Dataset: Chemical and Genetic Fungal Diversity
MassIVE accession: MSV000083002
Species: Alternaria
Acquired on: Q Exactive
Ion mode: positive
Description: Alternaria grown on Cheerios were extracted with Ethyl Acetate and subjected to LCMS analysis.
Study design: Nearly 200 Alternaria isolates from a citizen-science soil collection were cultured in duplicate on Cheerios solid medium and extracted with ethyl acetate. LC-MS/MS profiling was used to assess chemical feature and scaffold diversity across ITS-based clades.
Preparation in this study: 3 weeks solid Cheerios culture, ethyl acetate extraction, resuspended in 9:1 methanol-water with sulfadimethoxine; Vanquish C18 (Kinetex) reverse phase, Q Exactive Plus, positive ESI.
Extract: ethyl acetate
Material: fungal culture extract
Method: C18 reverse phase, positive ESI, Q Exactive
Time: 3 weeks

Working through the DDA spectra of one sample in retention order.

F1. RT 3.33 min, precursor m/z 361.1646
s >50%: 343.1541 [C20H23O5+] / 151.0391 [C8H7O3+]
m 10-50%: 95.0492 [C6H7O+] / 361.1638 [C20H25O6+ (precursor)] / 325.1436 [C20H21O4+] / 249.1127 [C14H17O4+] / 317.1747 [C19H25O4+] / 299.1643 [C19H23O3+] / 231.0654 [C13H11O4+] / 205.0862 [C12H13O3+] / 249.0763 [C13H13O5+] / 344.1571
w <10%: 107.0856 [C8H11+] / 79.0543 [C6H7+] / 321.1314 / 205.1221 [C13H17O2+] / 67.0544 [C5H7+] / 153.0547 [C8H9O3+]
Annotation: Ion formula C20H25O6+; adduct and structure open.

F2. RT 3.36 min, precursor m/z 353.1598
s >50%: 353.1593 [C18H25O7+ (precursor)]
m 10-50%: 335.1485 [C18H23O6+]
w <10%: 155.0339 [C7H7O4+] / 137.0234 [C7H5O3+] / 317.1383 [C18H21O5+] / 171.0288 [C7H7O5+] / 299.1278 [C18H19O4+] / 193.0494 [C10H9O4+] / 271.1329 [C17H19O3+] / 209.1288 / 153.0183 [C7H5O4+] / 336.1513 / 111.0441 [C6H7O2+] / 211.0601 [C10H11O5+] / 237.1238 / 79.0179 [C5H3O+] / 235.0603 [C12H11O5+] / 177.0546 [C10H9O3+]
Annotation: Ion C18H25O7+, likely [M+H]+ of C18H24O7; structure open.

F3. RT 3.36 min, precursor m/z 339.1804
s >50%: 321.1695 [C18H25O5+]
m 10-50%: 141.0547 [C7H9O3+] / 322.1729
w <10%: 303.1591 [C18H23O4+] / 139.0391 [C7H7O3+] / 168.1019 / 171.0652 [C8H11O4+] / 285.1486 [C18H21O3+] / 179.0703 [C10H11O3+] / 163.1118 / 97.0285 / 243.1381 / 209.0807 / 135.1168 / 147.1168 / 279.1594 / 86.0965 / 225.1273
Annotation: Ion C18H27O6+, likely [M+H]+ of C18H26O6; structure open.

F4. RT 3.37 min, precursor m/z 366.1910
s >50%: 348.1804 [C19H26NO5+] / 366.1909 [C19H28NO6+ (precursor)] / 182.0448 [C8H8NO4+]
m 10-50%: 330.1700 [C19H24NO4+] / 349.1840
w <10%: 154.0499 [C7H8NO3+] / 147.1169 [C11H15+] / 320.1860 [C18H26NO4+] / 112.0394 [C5H6NO2+] / 165.1275 [C11H17O+] / 140.0343 [C6H6NO3+] / 312.1595 [C19H22NO3+] / 224.0917 / 331.1734 / 210.1124 / 164.0342 / 260.1645 / 105.0700
Annotation: Ion C19H28NO6+, likely [M+H]+ of C19H27NO6; structure open.

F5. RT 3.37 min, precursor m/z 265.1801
s >50%: 101.0598 [C5H9O2+] / 168.0782 [C9H12O3+•] / 95.0492 [C6H7O+] / 153.0910 [C9H13O2+] / 69.0336 [C4H5O+]
m 10-50%: 233.1536 [C15H21O2+] / 265.1795 [C16H25O3+ (precursor)] / 147.1169 [C11H15+] / 81.0699 [C6H9+] / 145.1012 [C11H13+] / 215.1433 [C15H19O+] / 81.0336 [C5H5O+] / 107.0856 [C8H11+] / 105.0700 [C8H9+] / 133.1013 [C10H13+] / 121.0649 [C8H9O+] / 139.0391 [C7H7O3+] / 203.1067 [C13H15O2+]
Annotation: Ion formula C16H25O3+; adduct and structure open.

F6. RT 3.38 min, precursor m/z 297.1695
s >50%: 115.0391 [C5H7O3+] / 145.1013 [C11H13+]
m 10-50%: 163.1118 [C11H15O+] / 73.0285 [C3H5O2+] / 147.1169 [C11H15+] / 105.0700 [C8H9+] / 135.1170 [C10H15+] / 191.1068 [C12H15O2+] / 261.1486 [C16H21O3+] / 279.1591 [C16H23O4+] / 81.0700 [C6H9+] / 97.0285 [C5H5O2+] / 297.1702 [C16H25O5+ (precursor)] / 173.0963 / 279.2315
w <10%: 175.1118 [C12H15O+] / 95.0856 [C7H11+] / 107.0856 [C8H11+]
Annotation: Ion formula C16H25O5+; adduct and structure open.

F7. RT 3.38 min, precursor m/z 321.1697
s >50%: 321.1687 [C18H25O5+ (precursor)]
m 10-50%: 141.0547 [C7H9O3+] / 139.0391 [C7H7O3+] / 303.1592 [C18H23O4+] / 285.1485 [C18H21O3+] / 179.0704 [C10H11O3+]
w <10%: 155.0341 [C7H7O4+] / 163.1118 [C11H15O+] / 127.0391 [C6H7O3+] / 135.1169 [C10H15+] / 243.1380 [C16H19O2+] / 280.0458 / 225.1275 [C16H17O+] / 163.0754 [C10H11O2+] / 147.1169 [C11H15+] / 123.0441 [C7H7O2+] / 181.0859 [C10H13O3+] / 209.0812 [C11H13O4+]
Annotation: Ion formula C18H25O5+; adduct and structure open.

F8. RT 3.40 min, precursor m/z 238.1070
s >50%: 198.1126
m 10-50%: 164.1071 [C10H14NO+] / 238.1071 [C12H16NO4+ (precursor)] / 150.0914 [C9H12NO+] / 192.1018 [C11H14NO2+]
w <10%: 210.1126 [C11H16NO3+] / 153.0910 [C9H13O2+] / 197.0811 [C10H13O4+] / 178.0863 [C10H12NO2+] / 196.0970 [C10H14NO3+] / 148.1121 [C10H14N+] / 181.0861 [C10H13O3+] / 193.0756 / 173.0963 / 139.0391 [C7H7O3+] / 125.0234 [C6H5O3+] / 142.0500 / 82.0652
Annotation: Ion formula C12H16NO4+; adduct and structure open.
Chance of each structure for C12H15NO4 [M+H]+: CC1OC(=O)C(n2c(C=O)ccc2CO)C1C: 10%; none of these: 90%

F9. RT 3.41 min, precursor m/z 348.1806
s >50%: 348.1803 [C19H26NO5+ (precursor)]
m 10-50%: 330.1699 [C19H24NO4+] / 72.0444 [C3H6NO+] / 288.1231 [C16H18NO4+] / 142.0499 [C6H8NO3+] / 233.1173 [C14H17O3+] / 217.1224 [C14H17O2+] / 158.0448 [C6H8NO4+]
w <10%: 114.0550 [C5H8NO2+] / 331.1732 / 182.0447 [C8H8NO4+] / 133.1013 [C10H13+] / 184.0605 [C8H10NO4+] / 189.1276 [C13H17O+] / 147.1168 [C11H15+] / 289.1263 / 302.1752 [C18H24NO3+] / 286.1803 [C18H24NO2+]
Annotation: Ion formula C19H26NO5+; adduct and structure open. May be an in-source fragment of F4.

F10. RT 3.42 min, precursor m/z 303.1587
s >50%: 95.0491 [C6H7O+] / 191.0703 [C11H11O3+]
m 10-50%: 303.1584 [C18H23O4+ (precursor)] / 67.0544 [C5H7+] / 235.0964 [C13H15O4+] / 165.0546 [C9H9O3+] / 107.0855 [C8H11+]
w <10%: 191.1063 [C12H15O2+] / 79.0543 [C6H7+] / 258.0649 / 175.0753 [C11H11O2+] / 113.0597 [C6H9O2+] / 155.0339 [C7H7O4+] / 192.0737 / 96.0524 / 179.0339 / 139.0390 / 285.1485
Annotation: Ion formula C18H23O4+; adduct and structure open.

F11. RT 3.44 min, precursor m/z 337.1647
s >50%: 337.1645 [C18H25O6+ (precursor)]
m 10-50%: 319.1539 [C18H23O5+] / 153.0183 [C7H5O4+]
w <10%: 195.0654 [C10H11O4+] / 301.1434 [C18H21O4+] / 139.0390 [C7H7O3+] / 155.0339 [C7H7O4+] / 147.1169 [C11H15+] / 125.0234 [C6H5O3+] / 320.1575 / 283.1330 [C18H19O3+] / 273.1484 [C17H21O3+] / 165.1275 [C11H17O+] / 171.0287 [C7H7O5+] / 133.1012 [C10H13+] / 241.1220 [C16H17O2+] / 291.1592 [C17H23O4+] / 181.0495 [C9H9O4+]
Annotation: Ion formula C18H25O6+; adduct and structure open.

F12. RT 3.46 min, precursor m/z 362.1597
s >50%: 362.1595 [C19H24NO6+ (precursor)] / 344.1491 [C19H22NO5+] / 302.1023 [C16H16NO5+] / 233.1173 [C14H17O3+]
m 10-50%: 156.0292 [C6H6NO4+] / 189.1275 [C13H17O+] / 217.1224 [C14H17O2+] / 172.0240 [C6H6NO5+] / 128.0343 [C5H6NO3+] / 196.0242 [C8H6NO5+] / 133.1013 [C10H13+] / 256.0970 [C15H14NO3+] / 147.1169 [C11H15+] / 245.0808 [C14H13O4+] / 345.1525 / 199.1117 [C14H15O+]
w <10%: 229.0860 [C14H13O3+] / 198.0398 [C8H8NO5+]
Annotation: Ion C19H24NO6+, likely [M+H]+ of C19H23NO6; structure open.

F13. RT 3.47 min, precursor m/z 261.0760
s >50%: 217.0859 [C13H13O3+] / 261.0757 [C14H13O5+ (precursor)]
m 10-50%: 243.0652 [C14H11O4+] / 233.0808 [C13H13O4+] / 215.0703 [C13H11O3+] / 187.0754 [C12H11O2+]
w <10%: 199.0754 [C13H11O2+] / 218.0892 / 189.0910 [C12H13O2+] / 244.0684 / 205.0859 / 175.0753 / 171.0802
Annotation: Ion formula C14H13O5+; adduct and structure open.

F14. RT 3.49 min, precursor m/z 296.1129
s >50%: 250.1075 [C13H16NO4+]
m 10-50%: 278.1024 [C14H16NO5+] / 261.0759 [C14H13O5+] / 86.0965 [C5H12N+] / 217.0859 [C13H13O3+] / 211.0239 [C9H7O6+] / 193.0134 [C9H5O5+] / 115.0390 [C5H7O3+] / 163.1118 [C11H15O+] / 145.1013 [C11H13+] / 208.0970 [C11H14NO3+] / 73.0285 [C3H5O2+]
w <10%: 296.1145 [C14H18NO6+ (precursor)] / 69.0700 [C5H9+] / 81.0699 [C6H9+] / 123.1168 [C9H15+] / 251.1110 / 105.0700 [C8H9+]
Annotation: Ion C14H18NO6+, likely [M+H]+ of C14H17NO6; structure open.

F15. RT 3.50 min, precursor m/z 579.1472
s >50%: 301.0684 [C14H14NaO6+] / 257.0786 [C13H14NaO4+]
m 10-50%: 283.0579 [C14H12NaO5+]
w <10%: 302.0718 / 258.0823
Annotation: Ion formula C28H28NaO12+; adduct and structure open.

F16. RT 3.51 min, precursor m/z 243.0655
s >50%: 243.0653 [C14H11O4+ (precursor)]
m 10-50%: 187.0755 [C12H11O2+] / 215.0703 [C13H11O3+]
w <10%: 184.0521 [C12H8O2+•] / 199.0755 [C13H11O2+] / 233.0809 / 159.0805 [C11H11O+] / 175.0755 / 183.0442 [C12H7O2+] / 99.0441 / 131.0856 / 200.0470 / 171.0804 [C12H11O+] / 216.0744 / 188.0789 / 228.0418 / 128.0620 / 156.0571
Annotation: Ion formula C14H11O4+; adduct and structure open. Co-elutes with F13, which gives this ion as a fragment: possibly formed in the source.

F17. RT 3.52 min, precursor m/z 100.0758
s >50%: 100.0757 [C5H10NO+ (precursor)]
m 10-50%: 83.0492 [C5H7O+] / 55.0546 [C4H7+] / 57.0702 [C4H9+]
w <10%: 58.0290 [C2H4NO+] / 72.0808 [C4H10N+] / 69.0336 [C4H5O+] / 82.0652 / 53.0390 / 84.0525 / 56.0580 / 58.0735
Annotation: Ion formula C5H10NO+; adduct and structure open.

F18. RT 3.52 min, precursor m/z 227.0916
s >50%: 195.0653 [C10H11O4+]
m 10-50%: 167.0704 [C9H11O3+] / 227.0915 [C11H15O5+ (precursor)] / 153.0547 [C8H9O3+] / 135.0441 [C8H7O2+]
w <10%: 185.1004 / 125.0598 [C7H9O2+] / 163.0391 [C9H7O3+] / 196.0687 / 139.0755 [C8H11O2+] / 107.0492 / 115.0390 / 109.0649 / 79.0543
Annotation: Ion C11H15O5+, likely [M+H]+ of C11H14O5; structure open.

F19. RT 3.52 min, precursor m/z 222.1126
s >50%: 222.1124 [C12H16NO3+ (precursor)] / 115.0754 [C6H11O2+]
m 10-50%: 194.1177 [C11H16NO2+] / 178.1227 [C11H16NO+] / 122.0601 [C7H8NO+] / 55.0546 [C4H7+] / 119.0493 [C8H7O+] / 58.0654 [C3H8N+] / 73.0649 [C4H9O+] / 134.0965 [C9H12N+] / 162.0913 [C10H12NO+] / 180.1020 [C10H14NO2+] / 120.0809 [C8H10N+] / 149.0235 [C8H5O3+] / 181.0861 [C10H13O3+] / 205.0858 [C12H13O3+]
w <10%: 151.0392 [C8H7O3+] / 148.0757 [C9H10NO+]
Annotation: Ion formula C12H16NO3+; adduct and structure open.

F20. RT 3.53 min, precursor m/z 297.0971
s >50%: 297.0969 [C14H17O7+ (precursor)] / 279.0863 [C14H15O6+] / 261.0759 [C14H13O5+]
m 10-50%: 201.0548 [C12H9O3+] / 215.0704 [C13H11O3+] / 115.0391 [C5H7O3+] / 233.0807 [C13H13O4+] / 145.1013 [C11H13+] / 123.1169 / 243.0655 [C14H11O4+] / 163.1117 [C11H15O+]
w <10%: 81.0700 [C6H9+] / 250.1074 / 147.1169 [C11H15+] / 217.0860 [C13H13O3+] / 73.0285 [C3H5O2+] / 280.0899 / 120.0576
Annotation: Ion C14H17O7+, likely [M+H]+ of C14H16O7; structure open.
